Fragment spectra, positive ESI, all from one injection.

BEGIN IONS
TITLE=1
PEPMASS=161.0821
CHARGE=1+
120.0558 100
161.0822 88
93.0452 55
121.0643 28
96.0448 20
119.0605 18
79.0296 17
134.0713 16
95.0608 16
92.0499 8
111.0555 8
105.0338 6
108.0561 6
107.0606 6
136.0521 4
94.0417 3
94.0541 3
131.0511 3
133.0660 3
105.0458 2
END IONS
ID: The ion is C8H9N4+. Retention time: 0.1 min.
Annotated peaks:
- 161.0822 C8H9N4+ precursor
- 134.0713 C7H8N3+ (loss of HCN)
- 121.0643 C6H7N3+•
- 120.0558 C6H6N3+ (loss of C2H3N)
- 119.0605 C7H7N2+ (loss of CH2N2)
- 108.0561 C5H6N3+ (loss of C3H3N)
- 107.0606 C6H7N2+ (loss of C2H2N2)
- 95.0608 C5H7N2+ (loss of C3H2N2)
- 93.0452 C5H5N2+ (loss of C3H4N2)
- 92.0499 C6H6N+ (loss of C2H3N3)
- 79.0296 C4H3N2+ (loss of C4H6N2)

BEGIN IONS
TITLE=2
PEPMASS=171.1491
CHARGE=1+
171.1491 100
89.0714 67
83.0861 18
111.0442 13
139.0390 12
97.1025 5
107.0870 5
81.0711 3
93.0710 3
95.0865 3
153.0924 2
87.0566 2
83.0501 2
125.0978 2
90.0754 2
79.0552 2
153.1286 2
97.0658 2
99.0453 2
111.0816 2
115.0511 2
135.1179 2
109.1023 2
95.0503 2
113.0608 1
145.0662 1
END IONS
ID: Likely formula C9H18N2O ([M+H]+, ion C9H19N2O+). Retention time: 0.1 min.
Annotated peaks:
- 171.1491 C9H19N2O+ precursor
- 89.0714 C3H9N2O+ (loss of C6H10)
- 83.0861 C6H11+ (loss of C3H8N2O)
Chance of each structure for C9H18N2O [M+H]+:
- 3-Cyclohexyl-1,1-dimethylurea, CN(C)C(=O)NC1CCCCC1 (25%)
- 1-Cyclohexyl-3-ethylurea, CCNC(=O)NC1CCCCC1 (5%)
- something else (70%)

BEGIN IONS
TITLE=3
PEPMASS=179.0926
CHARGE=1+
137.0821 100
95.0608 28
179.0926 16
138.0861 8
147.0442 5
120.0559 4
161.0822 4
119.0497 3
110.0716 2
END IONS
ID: The ion is C8H11N4O+. Retention time: 0.2 min.
Annotated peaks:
- 179.0926 C8H11N4O+ precursor
- 161.0822 C8H9N4+ (loss of H2O)
- 137.0821 C6H9N4+ (loss of C2H2O)
- 120.0559 C6H6N3+ (loss of C2H5NO)
- 95.0608 C5H7N2+ (loss of C3H4N2O)

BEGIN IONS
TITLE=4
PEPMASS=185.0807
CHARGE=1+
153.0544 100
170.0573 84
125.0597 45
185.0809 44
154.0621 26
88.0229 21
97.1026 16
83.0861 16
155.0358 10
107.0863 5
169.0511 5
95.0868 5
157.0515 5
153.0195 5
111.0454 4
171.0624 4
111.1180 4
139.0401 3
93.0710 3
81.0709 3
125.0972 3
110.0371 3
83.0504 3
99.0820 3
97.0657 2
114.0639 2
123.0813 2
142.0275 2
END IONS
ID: Likely formula C9H12O4 ([M+H]+, ion C9H13O4+). Likely class: Phenols. Retention time: 0.2 min.
Annotated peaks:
- 185.0809 C9H13O4+ precursor
- 170.0573 C8H10O4+•
- 154.0621 C8H10O3+•
- 153.0544 C8H9O3+ (loss of CH4O)
- 125.0597 C7H9O2+ (loss of C2H4O2)
- 107.0863 C8H11+ (loss of CH2O4)
- 83.0861 C6H11+

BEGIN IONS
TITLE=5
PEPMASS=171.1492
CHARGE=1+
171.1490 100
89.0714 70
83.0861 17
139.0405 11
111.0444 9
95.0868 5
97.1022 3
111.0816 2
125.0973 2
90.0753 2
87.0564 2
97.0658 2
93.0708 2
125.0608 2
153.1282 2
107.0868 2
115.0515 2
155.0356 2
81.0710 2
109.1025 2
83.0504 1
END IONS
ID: Likely formula C9H18N2O ([M+H]+, ion C9H19N2O+). Retention time: 0.2 min.
Annotated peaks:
- 171.1490 C9H19N2O+ precursor
- 97.1022 C7H13+ (loss of C2H6N2O)
- 89.0714 C3H9N2O+ (loss of C6H10)
- 83.0861 C6H11+ (loss of C3H8N2O)
Chance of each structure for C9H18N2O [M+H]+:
- 3-Cyclohexyl-1,1-dimethylurea, CN(C)C(=O)NC1CCCCC1 (25%)
- 1-Cyclohexyl-3-ethylurea, CCNC(=O)NC1CCCCC1 (5%)
- something else (70%)

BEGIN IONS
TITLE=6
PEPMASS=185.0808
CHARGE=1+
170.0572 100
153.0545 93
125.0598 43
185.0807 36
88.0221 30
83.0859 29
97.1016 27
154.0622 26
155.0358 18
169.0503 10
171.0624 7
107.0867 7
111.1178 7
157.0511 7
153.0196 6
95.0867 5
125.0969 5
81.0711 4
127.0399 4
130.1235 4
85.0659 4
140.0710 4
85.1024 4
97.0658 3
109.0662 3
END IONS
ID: Likely formula C9H12O4 ([M+H]+, ion C9H13O4+). Likely class: Phenols. Retention time: 0.3 min.
Annotated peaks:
- 185.0807 C9H13O4+ precursor
- 170.0572 C8H10O4+•
- 169.0503 C8H9O4+ (loss of CH4)
- 154.0622 C8H10O3+•
- 153.0545 C8H9O3+ (loss of CH4O)
- 127.0399 C6H7O3+ (loss of C3H6O)
- 125.0598 C7H9O2+ (loss of C2H4O2)
- 97.1016 C7H13+ (loss of C2O4)
- 83.0859 C6H11+

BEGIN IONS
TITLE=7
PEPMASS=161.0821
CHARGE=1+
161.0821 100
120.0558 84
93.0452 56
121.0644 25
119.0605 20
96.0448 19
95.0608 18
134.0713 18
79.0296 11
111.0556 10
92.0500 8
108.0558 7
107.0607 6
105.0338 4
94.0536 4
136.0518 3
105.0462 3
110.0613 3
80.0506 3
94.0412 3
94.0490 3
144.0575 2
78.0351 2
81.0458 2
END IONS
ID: The ion is C8H9N4+. Retention time: 0.3 min.
Annotated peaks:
- 161.0821 C8H9N4+ precursor
- 134.0713 C7H8N3+ (loss of HCN)
- 121.0644 C6H7N3+•
- 120.0558 C6H6N3+ (loss of C2H3N)
- 119.0605 C7H7N2+ (loss of CH2N2)
- 108.0558 C5H6N3+ (loss of C3H3N)
- 107.0607 C6H7N2+ (loss of C2H2N2)
- 95.0608 C5H7N2+ (loss of C3H2N2)
- 93.0452 C5H5N2+ (loss of C3H4N2)
- 92.0500 C6H6N+ (loss of C2H3N3)
- 79.0296 C4H3N2+ (loss of C4H6N2)

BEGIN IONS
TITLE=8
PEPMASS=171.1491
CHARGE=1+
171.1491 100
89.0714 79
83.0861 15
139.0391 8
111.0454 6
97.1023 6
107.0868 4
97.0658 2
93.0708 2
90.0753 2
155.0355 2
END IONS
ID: Likely formula C9H18N2O ([M+H]+, ion C9H19N2O+). Retention time: 0.3 min.
Annotated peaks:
- 171.1491 C9H19N2O+ precursor
- 89.0714 C3H9N2O+ (loss of C6H10)
- 83.0861 C6H11+ (loss of C3H8N2O)
Chance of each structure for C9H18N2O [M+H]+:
- 3-Cyclohexyl-1,1-dimethylurea, CN(C)C(=O)NC1CCCCC1 (25%)
- 1-Cyclohexyl-3-ethylurea, CCNC(=O)NC1CCCCC1 (5%)
- something else (70%)

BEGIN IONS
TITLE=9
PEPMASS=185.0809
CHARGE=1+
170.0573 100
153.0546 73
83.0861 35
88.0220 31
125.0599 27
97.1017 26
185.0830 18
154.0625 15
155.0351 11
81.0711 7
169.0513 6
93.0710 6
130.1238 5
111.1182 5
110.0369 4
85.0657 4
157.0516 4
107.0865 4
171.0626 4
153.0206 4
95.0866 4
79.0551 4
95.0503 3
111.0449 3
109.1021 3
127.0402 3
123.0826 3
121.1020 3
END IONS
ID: Likely formula C9H12O4 ([M+H]+, ion C9H13O4+). Likely class: Phenols. Retention time: 0.4 min.
Annotated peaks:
- 185.0830 C9H13O4+ precursor
- 170.0573 C8H10O4+•
- 154.0625 C8H10O3+•
- 153.0546 C8H9O3+ (loss of CH4O)
- 125.0599 C7H9O2+ (loss of C2H4O2)
- 107.0865 C8H11+ (loss of CH2O4)
- 97.1017 C7H13+ (loss of C2O4)
- 85.0657 C5H9O+
- 83.0861 C6H11+

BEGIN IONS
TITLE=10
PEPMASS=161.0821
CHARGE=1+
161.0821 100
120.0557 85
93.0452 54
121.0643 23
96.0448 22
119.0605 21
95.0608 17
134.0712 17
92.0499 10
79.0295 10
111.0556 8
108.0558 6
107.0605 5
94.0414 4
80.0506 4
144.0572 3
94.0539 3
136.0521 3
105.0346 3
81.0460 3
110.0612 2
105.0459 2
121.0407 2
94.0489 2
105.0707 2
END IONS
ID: The ion is C8H9N4+. Retention time: 0.4 min.
Annotated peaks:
- 161.0821 C8H9N4+ precursor
- 134.0712 C7H8N3+ (loss of HCN)
- 121.0643 C6H7N3+•
- 120.0557 C6H6N3+ (loss of C2H3N)
- 119.0605 C7H7N2+ (loss of CH2N2)
- 108.0558 C5H6N3+ (loss of C3H3N)
- 107.0605 C6H7N2+ (loss of C2H2N2)
- 95.0608 C5H7N2+ (loss of C3H2N2)
- 93.0452 C5H5N2+ (loss of C3H4N2)
- 92.0499 C6H6N+ (loss of C2H3N3)
- 79.0295 C4H3N2+ (loss of C4H6N2)

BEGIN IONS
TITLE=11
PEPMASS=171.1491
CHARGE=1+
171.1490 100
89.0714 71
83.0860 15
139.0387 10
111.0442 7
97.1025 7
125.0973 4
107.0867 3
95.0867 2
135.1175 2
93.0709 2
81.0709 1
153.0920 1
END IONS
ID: Likely formula C9H18N2O ([M+H]+, ion C9H19N2O+). Retention time: 0.4 min.
Annotated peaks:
- 171.1490 C9H19N2O+ precursor
- 89.0714 C3H9N2O+ (loss of C6H10)
- 83.0860 C6H11+ (loss of C3H8N2O)
Chance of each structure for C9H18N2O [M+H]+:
- 3-Cyclohexyl-1,1-dimethylurea, CN(C)C(=O)NC1CCCCC1 (25%)
- 1-Cyclohexyl-3-ethylurea, CCNC(=O)NC1CCCCC1 (5%)
- something else (70%)

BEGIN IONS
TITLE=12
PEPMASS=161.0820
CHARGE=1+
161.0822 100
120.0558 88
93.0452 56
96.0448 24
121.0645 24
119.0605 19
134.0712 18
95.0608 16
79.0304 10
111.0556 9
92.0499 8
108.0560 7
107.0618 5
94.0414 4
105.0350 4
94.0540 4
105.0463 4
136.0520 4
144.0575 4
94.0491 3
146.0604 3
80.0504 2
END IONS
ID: The ion is C8H9N4+. Retention time: 0.5 min.
Annotated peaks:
- 161.0822 C8H9N4+ precursor
- 134.0712 C7H8N3+ (loss of HCN)
- 121.0645 C6H7N3+•
- 120.0558 C6H6N3+ (loss of C2H3N)
- 119.0605 C7H7N2+ (loss of CH2N2)
- 108.0560 C5H6N3+ (loss of C3H3N)
- 95.0608 C5H7N2+ (loss of C3H2N2)
- 93.0452 C5H5N2+ (loss of C3H4N2)
- 92.0499 C6H6N+ (loss of C2H3N3)

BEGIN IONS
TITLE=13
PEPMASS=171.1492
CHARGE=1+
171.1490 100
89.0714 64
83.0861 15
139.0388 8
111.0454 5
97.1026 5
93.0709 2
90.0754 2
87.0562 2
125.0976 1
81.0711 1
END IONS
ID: Likely formula C9H18N2O ([M+H]+, ion C9H19N2O+). Retention time: 0.5 min.
Annotated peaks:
- 171.1490 C9H19N2O+ precursor
- 89.0714 C3H9N2O+ (loss of C6H10)
- 83.0861 C6H11+ (loss of C3H8N2O)
Chance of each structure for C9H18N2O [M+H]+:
- 3-Cyclohexyl-1,1-dimethylurea, CN(C)C(=O)NC1CCCCC1 (25%)
- 1-Cyclohexyl-3-ethylurea, CCNC(=O)NC1CCCCC1 (5%)
- something else (70%)

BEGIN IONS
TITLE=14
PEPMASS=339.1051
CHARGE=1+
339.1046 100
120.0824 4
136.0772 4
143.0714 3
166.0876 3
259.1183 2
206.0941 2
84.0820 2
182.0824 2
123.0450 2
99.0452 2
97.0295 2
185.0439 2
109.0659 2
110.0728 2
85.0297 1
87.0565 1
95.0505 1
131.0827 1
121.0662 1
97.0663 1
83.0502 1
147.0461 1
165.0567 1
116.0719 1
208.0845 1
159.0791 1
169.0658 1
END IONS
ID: No confident match or formula. Retention time: 0.6 min.

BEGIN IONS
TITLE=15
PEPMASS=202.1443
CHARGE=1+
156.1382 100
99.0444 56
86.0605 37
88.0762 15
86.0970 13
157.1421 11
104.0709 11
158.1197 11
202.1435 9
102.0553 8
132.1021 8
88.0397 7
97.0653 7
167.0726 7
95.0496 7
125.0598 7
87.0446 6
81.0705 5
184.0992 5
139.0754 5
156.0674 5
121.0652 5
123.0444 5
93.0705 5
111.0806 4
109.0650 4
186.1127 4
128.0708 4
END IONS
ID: Likely formula C10H19NO3 ([M+H]+, ion C10H20NO3+). Likely class: Carboxylic acids and derivatives. Retention time: 0.7 min.
Annotated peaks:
- 202.1435 C10H20NO3+ precursor
- 156.1382 C9H18NO+ (loss of CH2O2)
- 139.0754 C8H11O2+ (loss of C2H9NO)
- 132.1021 C6H14NO2+ (loss of C4H6O)
- 125.0598 C7H9O2+ (loss of C3H11NO)
- 121.0652 C8H9O+ (loss of C2H11NO2)
- 111.0806 C7H11O+ (loss of C3H9NO2)
- 109.0650 C7H9O+ (loss of C3H11NO2)
- 104.0709 C4H10NO2+ (loss of C6H10O)
- 102.0553 C4H8NO2+
- 99.0444 C5H7O2+
- 97.0653 C6H9O+
- 95.0496 C6H7O+
- 93.0705 C7H9+
- 88.0762 C4H10NO+
- 88.0397 C3H6NO2+
- 87.0446 C4H7O2+
- 86.0970 C5H12N+
- 86.0605 C4H8NO+
- 81.0705 C6H9+

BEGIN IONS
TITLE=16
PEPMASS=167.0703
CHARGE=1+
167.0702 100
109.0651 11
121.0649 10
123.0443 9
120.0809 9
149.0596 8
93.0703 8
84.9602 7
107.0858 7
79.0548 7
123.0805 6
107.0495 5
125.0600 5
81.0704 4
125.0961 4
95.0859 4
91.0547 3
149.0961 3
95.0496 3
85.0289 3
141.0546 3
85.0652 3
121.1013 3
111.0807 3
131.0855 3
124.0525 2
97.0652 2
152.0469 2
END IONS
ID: Level 4: C9H11O3+. Retention time: 0.8 min.
Annotated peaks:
- 167.0702 C9H11O3+ precursor
- 152.0469 C8H8O3+•
- 149.0596 C9H9O2+ (loss of H2O)
- 141.0546 C7H9O3+ (loss of C2H2)
- 125.0600 C7H9O2+ (loss of C2H2O)
- 124.0525 C7H8O2+•
- 123.0805 C8H11O+ (loss of CO2)
- 123.0443 C7H7O2+ (loss of C2H4O)
- 121.0649 C8H9O+ (loss of CH2O2)
- 111.0807 C7H11O+ (loss of C2O2)
- 109.0651 C7H9O+ (loss of C2H2O2)
- 107.0495 C7H7O+ (loss of C2H4O2)
- 97.0652 C6H9O+ (loss of C3H2O2)
- 95.0859 C7H11+ (loss of C2O3)
- 95.0496 C6H7O+ (loss of C3H4O2)
- 93.0703 C7H9+ (loss of C2H2O3)
- 91.0547 C7H7+ (loss of C2H4O3)
- 85.0652 C5H9O+ (loss of C4H2O2)
- 85.0289 C4H5O2+ (loss of C5H6O)
- 81.0704 C6H9+ (loss of C3H2O3)
- 79.0548 C6H7+ (loss of C3H4O3)

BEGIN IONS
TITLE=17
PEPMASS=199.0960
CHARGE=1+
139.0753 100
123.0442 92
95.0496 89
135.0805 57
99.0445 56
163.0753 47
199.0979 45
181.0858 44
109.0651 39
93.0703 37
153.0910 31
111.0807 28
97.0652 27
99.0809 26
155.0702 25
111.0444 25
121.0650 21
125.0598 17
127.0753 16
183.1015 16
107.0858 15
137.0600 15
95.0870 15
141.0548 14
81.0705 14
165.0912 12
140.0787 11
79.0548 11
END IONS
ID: The ion is C10H15O4+. Retention time: 0.9 min.
Annotated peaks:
- 199.0979 C10H15O4+ precursor
- 181.0858 C10H13O3+ (loss of H2O)
- 163.0753 C10H11O2+ (loss of 2 H2O)
- 155.0702 C8H11O3+ (loss of C2H4O)
- 153.0910 C9H13O2+ (loss of CH2O2)
- 141.0548 C7H9O3+ (loss of C3H6O)
- 139.0753 C8H11O2+ (loss of C2H4O2)
- 137.0600 C8H9O2+ (loss of C2H6O2)
- 135.0805 C9H11O+ (loss of CH2O2 + H2O)
- 127.0753 C7H11O2+ (loss of C3H4O2)
- 125.0598 C7H9O2+ (loss of C3H6O2)
- 123.0442 C7H7O2+ (loss of C3H8O2)
- 121.0650 C8H9O+ (loss of C2H6O3)
- 111.0807 C7H11O+ (loss of C3H4O3)
- 111.0444 C6H7O2+ (loss of C4H8O2)
- 109.0651 C7H9O+ (loss of C3H6O3)
- 107.0858 C8H11+ (loss of C2H4O4)
- 99.0809 C6H11O+
- 99.0445 C5H7O2+
- 97.0652 C6H9O+
- 95.0496 C6H7O+
- 93.0703 C7H9+
- 81.0705 C6H9+
- 79.0548 C6H7+

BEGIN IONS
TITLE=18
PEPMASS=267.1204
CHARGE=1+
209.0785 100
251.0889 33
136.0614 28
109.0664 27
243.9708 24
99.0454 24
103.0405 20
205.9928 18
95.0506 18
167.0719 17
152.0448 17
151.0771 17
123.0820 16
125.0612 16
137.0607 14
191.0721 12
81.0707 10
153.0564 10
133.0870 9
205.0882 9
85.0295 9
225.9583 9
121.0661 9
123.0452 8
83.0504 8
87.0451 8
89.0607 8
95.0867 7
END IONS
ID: Unassigned. Retention time: 0.9 min.

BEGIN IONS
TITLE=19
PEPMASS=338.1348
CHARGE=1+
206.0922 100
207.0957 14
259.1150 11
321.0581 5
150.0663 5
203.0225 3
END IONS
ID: Not annotated. Retention time: 0.9 min.

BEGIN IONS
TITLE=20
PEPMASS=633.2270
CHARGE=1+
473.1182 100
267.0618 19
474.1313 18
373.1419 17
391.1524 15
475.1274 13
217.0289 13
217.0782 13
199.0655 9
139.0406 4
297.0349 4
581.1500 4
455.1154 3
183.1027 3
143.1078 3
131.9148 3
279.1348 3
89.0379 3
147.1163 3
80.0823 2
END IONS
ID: Not annotated. Retention time: 1.0 min.

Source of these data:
Species: Homo sapiens
Mass spectrometer: Q Exactive
Study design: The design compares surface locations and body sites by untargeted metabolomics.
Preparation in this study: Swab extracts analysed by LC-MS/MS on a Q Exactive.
Sample metadata: material: skin swab; area: right
Title: MS Human habitat Group 3
